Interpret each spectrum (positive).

{"id": 1, "precursor_mz": 229.1548, "z": "1+", "MZ": [56.050, 58.065, 60.081, 70.065, 74.060, 84.044, 86.096, 110.072, 114.055, 116.070, 124.076, 142.086, 166.060, 170.082, 184.913, 192.982, 210.991, 229.155], "RelativeIntensity": [6, 7, 14, 38, 10, 10, 9, 16, 13, 5, 14, 121, 7, 8, 6, 7, 14, 1000], "ion": ["C3H6N+ (loss of C8H15NO3)", "C3H8N+ (loss of C8H13NO3)", "C3H10N+ (loss of C8H11NO3)", "C4H8N+ (loss of C7H13NO3)", "C3H8NO+ (loss of C8H13NO2)", "C4H6NO+ (loss of C7H15NO2)", "C5H12N+ (loss of C6H9NO3)", "", "C5H8NO2+ (loss of C6H13NO)", "C5H10NO2+ (loss of C6H11NO)", "C7H10NO+ (loss of C4H11NO2)", "C7H12NO2+ (loss of C4H9NO)", "", "C8H12NO3+ (loss of C3H9N)", "", "", "", "C11H21N2O3+ precursor"]}
Call: Ion formula C11H21N2O3+; adduct and structure open. Retention time: 1.9 min. Energy setting: 32.

{"id": 2, "precursor_mz": 84.0808, "z": "1+", "MZ": [53.003, 55.055, 56.050, 56.965, 57.034, 57.070, 67.054, 69.057, 71.952, 82.066, 84.081], "RelativeIntensity": [16, 20, 391, 54, 18, 44, 40, 9, 159, 8, 1000], "ion": ["", "C4H7+ (loss of CH3N)", "C3H6N+ (loss of C2H4)", "", "", "C4H9+ (loss of HCN)", "C5H7+ (loss of NH3)", "", "", "", "C5H10N+ precursor"]}
Call: Ion formula C5H10N+; adduct and structure open. May be an in-source fragment. Retention time: 2.0 min. Energy setting: 32.

{"id": 3, "precursor_mz": 120.0656, "z": "1+", "MZ": [55.935, 56.050, 58.943, 72.938, 74.060, 78.998, 84.044, 84.960, 90.948, 91.055, 92.058, 92.948, 93.070, 97.008, 102.055, 102.971, 103.054, 111.023], "RelativeIntensity": [51, 431, 41, 62, 1000, 82, 71, 735, 43, 63, 42, 39, 93, 106, 321, 90, 77, 219], "ion": ["", "C3H6N+ (loss of CH2O2 + H2O)", "", "", "C3H8NO+ (loss of CH2O2)", "", "C4H6NO+ (loss of 2 H2O)", "", "", "", "", "", "", "", "C4H8NO2+ (loss of H2O)", "", "", ""]}
Call: Ion formula C4H10NO3+; adduct and structure open. May be an in-source fragment. Retention time: 2.0 min. Energy setting: 32.

{"id": 4, "precursor_mz": 241.1547, "z": "1+", "MZ": [58.065, 84.045, 84.081, 128.107, 130.049, 183.913, 196.097, 241.155], "RelativeIntensity": [16, 19, 11, 13, 10, 7, 22, 1000], "ion": ["C3H8N+ (loss of C9H13NO3)", "C4H6NO+ (loss of C8H15NO2)", "C5H10N+ (loss of C7H11NO3)", "C7H14NO+ (loss of C5H7NO2)", "C5H8NO3+ (loss of C7H13N)", "", "C10H14NO3+ (loss of C2H7N)", "C12H21N2O3+ precursor"]}
Call: Ion formula C12H21N2O3+; adduct and structure open. Retention time: 2.0 min. Energy setting: 32.

{"id": 5, "precursor_mz": 182.0813, "z": "1+", "MZ": [91.054, 94.065, 105.935, 117.935, 119.049, 123.044, 136.076, 147.044, 149.962, 164.107, 165.055, 182.081], "RelativeIntensity": [48, 31, 102, 28, 179, 333, 1000, 164, 90, 24, 530, 73], "ion": ["C7H7+ (loss of C2H5NO3)", "", "", "", "C8H7O+ (loss of CH5NO2)", "C7H7O2+ (loss of C2H5NO)", "C8H10NO+ (loss of CH2O2)", "C9H7O2+ (loss of H2O + NH3)", "", "", "C9H9O3+ (loss of NH3)", "C9H12NO3+ precursor"]}
Call: [M+H]+ of Tyrosine (C9H11NO3); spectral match. NC(Cc1ccc(O)cc1)C(=O)O. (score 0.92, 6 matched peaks). Retention time: 2.0 min. Energy setting: 32.

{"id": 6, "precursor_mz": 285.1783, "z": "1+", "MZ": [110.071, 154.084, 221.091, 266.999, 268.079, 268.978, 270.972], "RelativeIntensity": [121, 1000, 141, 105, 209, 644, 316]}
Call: No confident match or formula. Retention time: 2.0 min. Energy setting: 32.

{"id": 7, "precursor_mz": 203.2231, "z": "1+", "MZ": [58.065, 72.081, 84.081, 112.112, 126.056, 129.139, 138.055, 203.223], "RelativeIntensity": [26, 25, 62, 677, 39, 1000, 23, 215], "ion": ["C3H8N+ (loss of C7H19N3)", "C4H10N+ (loss of C6H17N3)", "C5H10N+ (loss of C5H17N3)", "", "", "C7H17N2+ (loss of C3H10N2)", "", "C10H27N4+ precursor"]}
Call: [M+H]+, C10H26N4, NCCCNCCCCNCCCN, Spermine [level 2]. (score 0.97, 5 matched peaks). Retention time: 2.0 min. Energy setting: 32.

{"id": 8, "precursor_mz": 113.0346, "z": "1+", "MZ": [57.034, 67.018, 67.030, 67.055, 68.050, 70.029, 85.029, 85.065, 86.072, 95.012, 95.025, 95.049, 96.008, 99.003, 111.024, 113.035], "RelativeIntensity": [7, 5, 6, 9, 14, 212, 5, 5, 5, 16, 22, 7, 151, 16, 5, 1000], "ion": ["", "", "", "", "", "C3H4NO+ (loss of HNCO)", "", "", "", "", "C4H3N2O+ (loss of H2O)", "", "C4H2NO2+ (loss of NH3)", "", "", "C4H5N2O2+ precursor"]}
Call: Likely formula C4H4N2O2 ([M+H]+, ion C4H5N2O2+). Retention time: 2.0 min. Energy setting: 32.
Chance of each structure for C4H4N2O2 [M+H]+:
Uracil, O=c1cc[nH]c(=O)[nH]1, p=0.39
not listed, p=0.61

{"id": 9, "precursor_mz": 136.0759, "z": "1+", "MZ": [55.935, 72.937, 74.953, 81.070, 88.932, 89.940, 90.948, 91.054, 92.058, 95.085, 105.934, 107.950, 109.065, 118.065, 118.943, 119.049, 125.961, 136.076], "RelativeIntensity": [132, 91, 49, 33, 32, 44, 159, 1000, 24, 24, 27, 60, 52, 54, 104, 751, 38, 989], "ion": ["", "", "", "", "", "", "", "C7H7+ (loss of CH3NO)", "", "", "", "", "C7H9O+ (loss of HCN)", "C8H8N+ (loss of H2O)", "", "C8H7O+ (loss of NH3)", "", "C8H10NO+ precursor"]}
Call: Ion formula C8H10NO+; adduct and structure open. May be an in-source fragment. Retention time: 2.0 min. Energy setting: 32.

{"id": 10, "precursor_mz": 259.0925, "z": "1+", "MZ": [84.044, 102.055, 129.066, 130.050, 148.061, 167.081, 195.077, 213.088, 223.072, 241.082, 259.090], "RelativeIntensity": [1000, 109, 24, 523, 324, 49, 96, 74, 22, 350, 149], "ion": ["C4H6NO+ (loss of C6H9NO5)", "C4H8NO2+ (loss of C6H7NO4)", "", "C5H8NO3+ (loss of C5H7NO3)", "C5H10NO4+ (loss of C5H5NO2)", "C8H11N2O2+ (loss of C2H4O4)", "C9H11N2O3+ (loss of CH2O2 + H2O)", "C9H13N2O4+ (loss of CH2O2)", "", "C10H13N2O5+ (loss of H2O)", "C10H15N2O6+ precursor"]}
Call: Ion formula C10H15N2O6+; adduct and structure open. Retention time: 2.0 min. Energy setting: 32.

{"id": 11, "precursor_mz": 276.1442, "z": "1+", "MZ": [84.044, 85.028, 86.096, 97.029, 127.039, 128.107, 132.103, 140.107, 152.107, 158.118, 174.114, 186.113, 198.112, 210.112, 212.128, 230.139, 258.133, 276.145], "RelativeIntensity": [75, 66, 286, 57, 57, 63, 83, 172, 55, 61, 56, 188, 67, 57, 270, 928, 309, 1000], "ion": ["C4H6NO+ (loss of C8H16O5)", "C4H5O2+ (loss of C8H17NO4)", "C5H12N+ (loss of C7H10O6)", "C5H5O2+ (loss of C7H17NO4)", "C6H7O3+ (loss of C6H15NO3)", "C7H14NO+ (loss of C5H8O5)", "C6H14NO2+ (loss of C6H8O4)", "C8H14NO+ (loss of C4H8O5)", "C9H14NO+ (loss of C3H8O5)", "C8H16NO2+ (loss of C4H6O4)", "", "C9H16NO3+ (loss of C3H6O3)", "C10H16NO3+ (loss of C2H6O3)", "", "C11H18NO3+ (loss of CH2O2 + H2O)", "C11H20NO4+ (loss of CH2O2)", "C12H20NO5+ (loss of H2O)", "C12H22NO6+ precursor"]}
Call: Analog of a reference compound (CC(C)CC(NC(C=O)C(O)C(O)C(O)CO)C(=O)O); mass difference -18.0106, -H2O. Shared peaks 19, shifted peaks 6. Ion formula C12H22NO6+. The formula is firmer than the structure. Retention time: 2.0 min. Energy setting: 32.

{"id": 12, "precursor_mz": 314.1232, "z": "1+", "MZ": [107.049, 114.055, 119.050, 123.044, 131.058, 136.076, 147.045, 148.076, 154.050, 165.055, 182.084, 214.087, 232.098, 250.107, 268.119, 278.102, 296.113, 300.063], "RelativeIntensity": [89, 115, 72, 161, 92, 186, 91, 103, 122, 266, 66, 68, 64, 656, 106, 684, 1000, 56], "ion": ["C7H7O+", "C5H8NO2+", "C8H7O+ (loss of C6H13NO6)", "C7H7O2+ (loss of C7H13NO5)", "", "C8H10NO+ (loss of C6H10O6)", "C9H7O2+ (loss of C5H13NO5)", "C9H10NO+ (loss of C5H10O6)", "C7H8NO3+ (loss of C7H12O4)", "C9H9O3+ (loss of C5H11NO4)", "", "C13H12NO2+ (loss of CH8O5)", "", "C13H16NO4+ (loss of CH2O2 + H2O)", "", "C14H16NO5+ (loss of 2 H2O)", "C14H18NO6+ (loss of H2O)", ""]}
Call: Likely formula C14H19NO7 ([M+H]+, ion C14H20NO7+). Retention time: 2.0 min. Energy setting: 32.
Chance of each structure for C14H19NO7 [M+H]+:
O=C(O)C(Cc1ccc(O)cc1)NCC1(O)OCC(O)C1O (in silico), p=0.13
O=C(O)C(Cc1ccc(O)cc1)NCC(=O)C(O)C(O)CO (in silico), p=0.06
not listed, p=0.81

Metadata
Mass spectrometer: Thermo Q Exactive HF-X Orbitrap
Study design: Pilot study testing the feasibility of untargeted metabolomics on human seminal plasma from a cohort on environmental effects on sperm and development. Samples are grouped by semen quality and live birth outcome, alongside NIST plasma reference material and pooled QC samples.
Sample: run type: pooled QC; material: Seminal plasma; chromatography: Reversed phase; Acquity UPLC HSS T3 C18 (100 x 2.1mm, 1.8um)
Data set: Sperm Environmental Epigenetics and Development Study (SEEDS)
